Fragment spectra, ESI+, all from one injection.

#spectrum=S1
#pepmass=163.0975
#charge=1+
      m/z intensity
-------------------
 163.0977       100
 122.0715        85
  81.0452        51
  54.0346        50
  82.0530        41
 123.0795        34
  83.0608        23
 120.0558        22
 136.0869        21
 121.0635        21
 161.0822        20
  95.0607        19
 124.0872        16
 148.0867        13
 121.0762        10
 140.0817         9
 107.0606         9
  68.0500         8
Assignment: Ion formula C8H11N4+; adduct and structure open. (p = 1.00). Observed at 3.8 min.
Fragment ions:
54.0346 C3H4N+
68.0500 C4H6N+ (loss of C4H5N3)
81.0452 C4H5N2+ (loss of C4H6N2)
83.0608 C4H7N2+ (loss of C4H4N2)
95.0607 C5H7N2+ (loss of C3H4N2)
107.0606 C6H7N2+ (loss of C2H4N2)
120.0558 C6H6N3+ (loss of C2H5N)
121.0635 C6H7N3+•
121.0762 C7H9N2+ (loss of CH2N2)
122.0715 C6H8N3+ (loss of C2H3N)
123.0795 C6H9N3+•
124.0872 C6H10N3+ (loss of C2HN)
136.0869 C7H10N3+ (loss of HCN)
163.0977 precursor

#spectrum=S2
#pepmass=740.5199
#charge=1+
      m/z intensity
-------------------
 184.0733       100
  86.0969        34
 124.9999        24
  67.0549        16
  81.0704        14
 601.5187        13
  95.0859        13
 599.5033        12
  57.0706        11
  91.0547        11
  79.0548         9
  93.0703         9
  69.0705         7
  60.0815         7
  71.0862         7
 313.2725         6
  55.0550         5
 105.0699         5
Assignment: Ion formula C41H75NO8P+; adduct and structure open. Class: Glycerophospholipids. (p = 1.00). Observed at 3.4 min.
Fragment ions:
55.0550 C4H7+
57.0706 C4H9+
60.0815 C3H10N+
67.0549 C5H7+
69.0705 C5H9+
71.0862 C5H11+
79.0548 C6H7+
81.0704 C6H9+
86.0969 C5H12N+
91.0547 C7H7+
93.0703 C7H9+
95.0859 C7H11+
105.0699 C8H9+
124.9999 C2H6O4P+
184.0733 C5H15NO4P+
599.5033 C39H67O4+
601.5187 C39H69O4+

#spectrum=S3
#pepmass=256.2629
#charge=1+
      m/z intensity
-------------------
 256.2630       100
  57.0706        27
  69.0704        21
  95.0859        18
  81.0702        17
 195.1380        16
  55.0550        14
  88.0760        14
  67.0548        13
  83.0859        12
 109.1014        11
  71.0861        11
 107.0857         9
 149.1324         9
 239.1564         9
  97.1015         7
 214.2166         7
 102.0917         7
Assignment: Ion formula C16H34NO+; adduct and structure open. (p = 1.00). Observed at 3.5 min.
Fragment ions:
55.0550 C4H7+
57.0706 C4H9+
67.0548 C5H7+
69.0704 C5H9+
71.0861 C5H11+
81.0702 C6H9+
83.0859 C6H11+
88.0760 C4H10NO+
95.0859 C7H11+
97.1015 C7H13+
102.0917 C5H12NO+
107.0857 C8H11+
109.1014 C8H13+
214.2166 C13H28NO+ (loss of C3H6)
256.2630 precursor

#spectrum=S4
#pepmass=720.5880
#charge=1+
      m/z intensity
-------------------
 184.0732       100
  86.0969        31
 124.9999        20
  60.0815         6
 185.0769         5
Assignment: ether phosphatidylcholine; PC O-32:0; C40H82NO7P; [M+H]+. Sum composition; the individual chains are not resolved. Observed at 3.5 min.
Fragment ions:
60.0815 C3H10N+
86.0969 C5H12N+
124.9999 C2H6O4P+
184.0732 C5H15NO4P+

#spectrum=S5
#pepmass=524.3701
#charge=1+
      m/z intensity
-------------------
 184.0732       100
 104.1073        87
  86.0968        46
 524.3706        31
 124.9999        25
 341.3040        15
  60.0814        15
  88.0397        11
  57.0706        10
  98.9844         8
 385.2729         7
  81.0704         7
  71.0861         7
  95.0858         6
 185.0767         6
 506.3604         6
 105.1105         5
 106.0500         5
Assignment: LPC 18:0, C26H54NO7P, [M+H]+; lysophosphatidylcholine by its class-specific fragments. The spectrum gives chain length, not branching or attachment site. Observed at 3.7 min.
Fragment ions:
57.0706 C4H9+
60.0814 C3H10N+
71.0861 C5H11+
81.0704 C6H9+
86.0968 C5H12N+
88.0397 C3H6NO2+
95.0858 C7H11+
98.9844 H4O4P+
104.1073 C5H14NO+
106.0500 C3H8NO3+
124.9999 C2H6O4P+
184.0732 C5H15NO4P+
385.2729 C18H42O6P+
506.3604 C26H53NO6P+ (loss of H2O)
524.3706 precursor

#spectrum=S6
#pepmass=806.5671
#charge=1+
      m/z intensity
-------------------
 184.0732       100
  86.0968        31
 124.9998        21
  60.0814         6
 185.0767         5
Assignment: [M+H]+ of PC 38:6, C46H80NO8P (rule-based lipid annotation). Only the total of carbons and double bonds is known. Observed at 3.5 min.
Fragment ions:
60.0814 C3H10N+
86.0968 C5H12N+
124.9998 C2H6O4P+
184.0732 C5H15NO4P+

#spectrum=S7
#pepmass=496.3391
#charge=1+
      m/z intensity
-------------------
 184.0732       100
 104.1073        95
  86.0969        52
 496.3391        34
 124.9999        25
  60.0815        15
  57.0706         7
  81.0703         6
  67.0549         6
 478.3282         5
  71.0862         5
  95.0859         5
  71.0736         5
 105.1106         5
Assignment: lysophosphatidylcholine; LPC 16:0; C24H50NO7P; [M+H]+. Branching and the place of the chain on the backbone are not determined. Observed at 3.4 min.
Fragment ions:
57.0706 C4H9+
60.0815 C3H10N+
67.0549 C5H7+
71.0862 C5H11+
81.0703 C6H9+
86.0969 C5H12N+
95.0859 C7H11+
104.1073 C5H14NO+
124.9999 C2H6O4P+
184.0732 C5H15NO4P+
478.3282 C24H49NO6P+ (loss of H2O)
496.3391 precursor

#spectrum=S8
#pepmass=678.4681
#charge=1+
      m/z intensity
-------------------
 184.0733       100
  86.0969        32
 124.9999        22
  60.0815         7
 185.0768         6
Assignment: Ion formula C35H69NO9P+; adduct and structure open. Class: Glycerophospholipids. (p = 0.98). Observed at 3.3 min.
Fragment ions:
60.0815 C3H10N+
86.0969 C5H12N+
124.9999 C2H6O4P+
184.0733 C5H15NO4P+

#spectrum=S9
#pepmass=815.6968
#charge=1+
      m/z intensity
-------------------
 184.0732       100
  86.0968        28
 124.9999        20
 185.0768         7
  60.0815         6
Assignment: SM 42:1;O2, C47H95N2O6P, [M+H]+; sphingomyelin by its class-specific fragments. Sum composition; the individual chains are not resolved. Observed at 3.7 min.
Fragment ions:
60.0815 C3H10N+
86.0968 C5H12N+
124.9999 C2H6O4P+
184.0732 C5H15NO4P+

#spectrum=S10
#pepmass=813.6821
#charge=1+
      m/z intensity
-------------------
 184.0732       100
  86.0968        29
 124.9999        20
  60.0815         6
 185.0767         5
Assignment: Level 3: SM 42:2;O2 | C47H93N2O6P | [M+H]+. Observed at 3.3 min.
Fragment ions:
60.0815 C3H10N+
86.0968 C5H12N+
124.9999 C2H6O4P+
184.0732 C5H15NO4P+

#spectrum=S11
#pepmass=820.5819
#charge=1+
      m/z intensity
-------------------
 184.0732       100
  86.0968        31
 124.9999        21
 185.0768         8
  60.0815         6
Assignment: Ion formula C47H83NO8P+; adduct and structure open. Class: Glycerophospholipids. (p = 0.99). Observed at 3.8 min.
Fragment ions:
60.0815 C3H10N+
86.0968 C5H12N+
124.9999 C2H6O4P+
184.0732 C5H15NO4P+

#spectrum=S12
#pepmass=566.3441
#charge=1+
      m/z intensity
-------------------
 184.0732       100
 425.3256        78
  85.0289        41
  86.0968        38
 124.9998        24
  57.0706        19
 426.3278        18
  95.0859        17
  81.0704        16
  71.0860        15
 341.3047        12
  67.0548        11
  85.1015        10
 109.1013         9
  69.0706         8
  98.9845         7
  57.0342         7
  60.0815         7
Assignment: Ion formula C27H53NO9P+; adduct and structure open. Class: Glycerophospholipids. (p = 0.96). Observed at 3.5 min.
Fragment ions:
57.0342 C3H5O+
57.0706 C4H9+
60.0815 C3H10N+
67.0548 C5H7+
69.0706 C5H9+
71.0860 C5H11+
81.0704 C6H9+
85.0289 C4H5O2+
85.1015 C6H13+
86.0968 C5H12N+
95.0859 C7H11+
98.9845 H4O4P+
109.1013 C8H13+
124.9998 C2H6O4P+
184.0732 C5H15NO4P+
341.3047 C21H41O3+
425.3256 C25H45O5+

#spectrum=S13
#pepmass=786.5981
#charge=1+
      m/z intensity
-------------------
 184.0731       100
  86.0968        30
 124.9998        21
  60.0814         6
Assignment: [M+H]+ of PC 36:2, C44H84NO8P (rule-based lipid annotation). Sum composition; the individual chains are not resolved. Observed at 3.6 min.
Fragment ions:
60.0814 C3H10N+
86.0968 C5H12N+
124.9998 C2H6O4P+
184.0731 C5H15NO4P+

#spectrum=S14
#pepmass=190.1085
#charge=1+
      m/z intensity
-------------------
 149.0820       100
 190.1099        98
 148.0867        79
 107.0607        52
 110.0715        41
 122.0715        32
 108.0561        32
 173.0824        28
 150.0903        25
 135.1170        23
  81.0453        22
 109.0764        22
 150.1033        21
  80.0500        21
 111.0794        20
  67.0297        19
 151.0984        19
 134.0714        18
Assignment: Ion formula C9H12N5+; adduct and structure open. (p = 0.97). Observed at 3.9 min.
Fragment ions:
67.0297 C3H3N2+
80.0500 C5H6N+
81.0453 C4H5N2+
107.0607 C6H7N2+ (loss of C3H5N3)
108.0561 C5H6N3+ (loss of C4H6N2)
109.0764 C6H9N2+ (loss of C3H3N3)
110.0715 C5H8N3+ (loss of C4H4N2)
122.0715 C6H8N3+ (loss of C3H4N2)
134.0714 C7H8N3+ (loss of C2H4N2)
148.0867 C8H10N3+ (loss of CH2N2)
149.0820 C7H9N4+ (loss of C2H3N)
150.1033 C8H12N3+ (loss of CN2)
151.0984 C7H11N4+ (loss of C2HN)
173.0824 C9H9N4+ (loss of NH3)
190.1099 precursor

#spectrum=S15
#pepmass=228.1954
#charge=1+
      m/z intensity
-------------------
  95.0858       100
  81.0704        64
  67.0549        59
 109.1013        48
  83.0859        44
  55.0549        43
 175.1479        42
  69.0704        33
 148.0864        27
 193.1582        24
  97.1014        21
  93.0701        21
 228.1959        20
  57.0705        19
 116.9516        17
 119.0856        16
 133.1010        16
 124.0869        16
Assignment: Ion formula C13H26NO2+; adduct and structure open. (p = 0.99). Observed at 3.5 min.
Fragment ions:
55.0549 C4H7+
57.0705 C4H9+
67.0549 C5H7+
69.0704 C5H9+
81.0704 C6H9+
83.0859 C6H11+
93.0701 C7H9+
95.0858 C7H11+
97.1014 C7H13+
109.1013 C8H13+
119.0856 C9H11+
133.1010 C10H13+ (loss of C3H13NO2)
175.1479 C13H19+ (loss of 2 H2O + NH3)
228.1959 precursor

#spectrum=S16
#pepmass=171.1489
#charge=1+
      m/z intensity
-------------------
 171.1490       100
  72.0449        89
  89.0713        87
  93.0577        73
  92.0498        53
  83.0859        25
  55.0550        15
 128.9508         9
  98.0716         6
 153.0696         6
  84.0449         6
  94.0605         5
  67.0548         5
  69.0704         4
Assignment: Ion C9H19N2O+, likely [M+H]+ of C9H18N2O; structure open. (p = 0.90). Observed at 3.5 min.
Chance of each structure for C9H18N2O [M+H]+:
3-Cyclohexyl-1,1-dimethylurea, CN(C)C(=O)NC1CCCCC1 36%
not listed 64%
Fragment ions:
55.0550 C4H7+
67.0548 C5H7+
69.0704 C5H9+
72.0449 C3H6NO+ (loss of C6H13N)
83.0859 C6H11+ (loss of C3H8N2O)
84.0449 C4H6NO+ (loss of C5H13N)
89.0713 C3H9N2O+ (loss of C6H10)
92.0498 C6H6N+ (loss of C3H13NO)
93.0577 C6H7N+•
171.1490 precursor

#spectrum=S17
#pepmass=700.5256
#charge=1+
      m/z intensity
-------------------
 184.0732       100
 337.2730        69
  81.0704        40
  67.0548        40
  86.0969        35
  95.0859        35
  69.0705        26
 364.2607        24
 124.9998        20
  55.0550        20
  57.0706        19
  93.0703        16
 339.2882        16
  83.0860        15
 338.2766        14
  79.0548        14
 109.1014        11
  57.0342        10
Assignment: Ion formula C39H75NO7P+; adduct and structure open. Class: Glycerophospholipids. (p = 1.00). Observed at 3.7 min.
Fragment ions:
55.0550 C4H7+
57.0342 C3H5O+
57.0706 C4H9+
67.0548 C5H7+
69.0705 C5H9+
79.0548 C6H7+
81.0704 C6H9+
83.0860 C6H11+
86.0969 C5H12N+
93.0703 C7H9+
95.0859 C7H11+
109.1014 C8H13+
124.9998 C2H6O4P+
184.0732 C5H15NO4P+
337.2730 C21H37O3+
364.2607 C18H39NO4P+

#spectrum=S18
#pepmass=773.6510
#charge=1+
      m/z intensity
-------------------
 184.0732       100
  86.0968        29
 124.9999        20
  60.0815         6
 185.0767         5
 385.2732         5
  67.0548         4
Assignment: Level 3: SM 39:1;O2 | C44H89N2O6P | [M+H]+. Sum composition; the individual chains are not resolved. Observed at 3.6 min.
Fragment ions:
60.0815 C3H10N+
67.0548 C5H7+
86.0968 C5H12N+
124.9999 C2H6O4P+
184.0732 C5H15NO4P+

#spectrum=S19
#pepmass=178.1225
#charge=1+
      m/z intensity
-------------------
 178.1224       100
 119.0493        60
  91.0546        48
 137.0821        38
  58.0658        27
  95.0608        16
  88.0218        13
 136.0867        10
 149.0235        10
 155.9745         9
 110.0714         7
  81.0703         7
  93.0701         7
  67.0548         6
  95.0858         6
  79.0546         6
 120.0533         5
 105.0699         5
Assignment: Ion formula C11H16NO+; adduct and structure open. (p = 0.96). Observed at 3.4 min.
Chance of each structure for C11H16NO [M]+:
(2-formylphenyl)methyl-trimethylazanium, C[N+](C)(C)Cc1ccccc1C=O 5%
(4-formylphenyl)methyl-trimethylazanium, C[N+](C)(C)Cc1ccc(C=O)cc1 5%
not listed 90%
Fragment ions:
58.0658 C3H8N+
67.0548 C5H7+
79.0546 C6H7+ (loss of C5H9NO)
81.0703 C6H9+ (loss of C5H7NO)
91.0546 C7H7+ (loss of C4H9NO)
93.0701 C7H9+ (loss of C4H7NO)
95.0858 C7H11+ (loss of C4H5NO)
105.0699 C8H9+ (loss of C3H7NO)
119.0493 C8H7O+ (loss of C3H9N)
178.1224 precursor

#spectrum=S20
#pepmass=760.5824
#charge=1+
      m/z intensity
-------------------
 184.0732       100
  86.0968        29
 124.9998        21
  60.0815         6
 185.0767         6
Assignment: Fragments are those of a phosphatidylcholine. Mass fits PC 34:1, C42H82NO8P, as [M+H]+. Observed at 3.6 min.
Fragment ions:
60.0815 C3H10N+
86.0968 C5H12N+
124.9998 C2H6O4P+
184.0732 C5H15NO4P+

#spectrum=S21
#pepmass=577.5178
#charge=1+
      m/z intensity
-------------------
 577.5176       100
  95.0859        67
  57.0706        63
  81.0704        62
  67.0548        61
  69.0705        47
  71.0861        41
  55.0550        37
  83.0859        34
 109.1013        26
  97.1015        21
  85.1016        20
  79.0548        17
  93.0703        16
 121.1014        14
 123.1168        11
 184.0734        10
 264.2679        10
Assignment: Ion formula C37H69O4+; adduct and structure open. Class: Glycerolipids. (p = 1.00). Observed at 3.8 min.
Fragment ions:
55.0550 C4H7+
57.0706 C4H9+
67.0548 C5H7+
69.0705 C5H9+
71.0861 C5H11+
79.0548 C6H7+
81.0704 C6H9+
83.0859 C6H11+
85.1016 C6H13+
93.0703 C7H9+
95.0859 C7H11+
97.1015 C7H13+
109.1013 C8H13+
121.1014 C9H13+
123.1168 C9H15+
184.0734 C9H12O4+•
577.5176 precursor

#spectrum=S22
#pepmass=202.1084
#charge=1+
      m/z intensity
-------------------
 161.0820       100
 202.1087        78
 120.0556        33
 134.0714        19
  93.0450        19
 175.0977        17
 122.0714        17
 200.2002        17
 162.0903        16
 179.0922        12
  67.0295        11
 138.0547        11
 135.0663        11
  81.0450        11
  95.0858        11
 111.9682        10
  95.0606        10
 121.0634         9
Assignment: Ion formula C10H12N5+; adduct and structure open. (p = 0.96). Observed at 3.6 min.
Fragment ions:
67.0295 C3H3N2+
81.0450 C4H5N2+
93.0450 C5H5N2+
95.0606 C5H7N2+
120.0556 C6H6N3+ (loss of C4H6N2)
122.0714 C6H8N3+ (loss of C4H4N2)
134.0714 C7H8N3+ (loss of C3H4N2)
135.0663 C6H7N4+ (loss of C4H5N)
161.0820 C8H9N4+ (loss of C2H3N)
162.0903 C8H10N4+•
175.0977 C9H11N4+ (loss of HCN)
202.1087 precursor

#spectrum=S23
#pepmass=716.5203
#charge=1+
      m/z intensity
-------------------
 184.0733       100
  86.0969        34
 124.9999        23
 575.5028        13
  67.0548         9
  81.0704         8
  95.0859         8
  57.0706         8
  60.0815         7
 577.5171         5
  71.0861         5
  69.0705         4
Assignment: Ion formula C39H75NO8P+; adduct and structure open. Class: Glycerophospholipids. (p = 0.99). Observed at 3.4 min.
Fragment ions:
57.0706 C4H9+
60.0815 C3H10N+
67.0548 C5H7+
69.0705 C5H9+
71.0861 C5H11+
81.0704 C6H9+
86.0969 C5H12N+
95.0859 C7H11+
124.9999 C2H6O4P+
184.0733 C5H15NO4P+
575.5028 C37H67O4+

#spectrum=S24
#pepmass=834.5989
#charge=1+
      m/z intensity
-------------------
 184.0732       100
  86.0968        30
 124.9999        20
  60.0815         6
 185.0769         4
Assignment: Level 3: PC 40:6 | C48H84NO8P | [M+H]+. Sum composition; the individual chains are not resolved. Observed at 3.3 min.
Fragment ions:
60.0815 C3H10N+
86.0968 C5H12N+
124.9999 C2H6O4P+
184.0732 C5H15NO4P+

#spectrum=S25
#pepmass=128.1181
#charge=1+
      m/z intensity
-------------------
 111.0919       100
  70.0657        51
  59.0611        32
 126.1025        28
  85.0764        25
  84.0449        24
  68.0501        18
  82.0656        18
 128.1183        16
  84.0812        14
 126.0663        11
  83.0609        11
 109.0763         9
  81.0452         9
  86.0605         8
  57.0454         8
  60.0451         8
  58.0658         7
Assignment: Ion formula C6H14N3+; adduct and structure open. (p = 0.99). Observed at 3.7 min.
Fragment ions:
57.0454 C2H5N2+ (loss of C4H9N)
58.0658 C3H8N+ (loss of C3H6N2)
59.0611 C2H7N2+ (loss of C4H7N)
68.0501 C4H6N+ (loss of C2H8N2)
70.0657 C4H8N+ (loss of C2H6N2)
82.0656 C5H8N+ (loss of CH6N2)
83.0609 C4H7N2+ (loss of C2H7N)
84.0812 C5H10N+ (loss of CH4N2)
85.0764 C4H9N2+ (loss of C2H5N)
111.0919 C6H11N2+ (loss of NH3)
128.1183 precursor

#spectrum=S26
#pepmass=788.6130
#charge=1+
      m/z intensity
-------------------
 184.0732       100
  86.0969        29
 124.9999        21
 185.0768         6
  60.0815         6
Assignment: Lipid: PC 36:1 (C44H86NO8P, [M+H]+). Only the total of carbons and double bonds is known. Observed at 3.5 min.
Fragment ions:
60.0815 C3H10N+
86.0969 C5H12N+
124.9999 C2H6O4P+
184.0732 C5H15NO4P+

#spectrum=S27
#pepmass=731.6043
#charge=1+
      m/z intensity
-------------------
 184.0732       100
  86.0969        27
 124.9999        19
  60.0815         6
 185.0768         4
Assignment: [M+H]+ of SM 36:1;O2, C41H83N2O6P (rule-based lipid annotation). Observed at 3.8 min.
Fragment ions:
60.0815 C3H10N+
86.0969 C5H12N+
124.9999 C2H6O4P+
184.0732 C5H15NO4P+

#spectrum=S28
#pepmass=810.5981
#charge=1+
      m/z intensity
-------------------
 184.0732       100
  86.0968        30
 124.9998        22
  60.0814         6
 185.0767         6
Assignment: Lipid: PC 38:4 (C46H84NO8P, [M+H]+). Only the total of carbons and double bonds is known. Observed at 3.5 min.
Fragment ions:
60.0814 C3H10N+
86.0968 C5H12N+
124.9998 C2H6O4P+
184.0732 C5H15NO4P+

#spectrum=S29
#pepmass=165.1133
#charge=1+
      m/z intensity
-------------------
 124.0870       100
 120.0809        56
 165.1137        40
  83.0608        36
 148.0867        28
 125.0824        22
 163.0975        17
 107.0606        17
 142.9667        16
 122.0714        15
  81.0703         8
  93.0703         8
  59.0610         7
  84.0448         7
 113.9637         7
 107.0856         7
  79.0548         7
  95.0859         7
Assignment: Ion formula C8H13N4+; adduct and structure open. (p = 1.00). Observed at 3.3 min.
Fragment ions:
59.0610 C2H7N2+
79.0548 C6H7+ (loss of C2H6N4)
81.0703 C6H9+ (loss of C2H4N4)
83.0608 C4H7N2+ (loss of C4H6N2)
107.0606 C6H7N2+ (loss of C2H6N2)
122.0714 C6H8N3+ (loss of C2H5N)
124.0870 C6H10N3+ (loss of C2H3N)
125.0824 C5H9N4+ (loss of C3H4)
148.0867 C8H10N3+ (loss of NH3)
165.1137 precursor

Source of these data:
Mass spectrometer: Q Exactive
Sample: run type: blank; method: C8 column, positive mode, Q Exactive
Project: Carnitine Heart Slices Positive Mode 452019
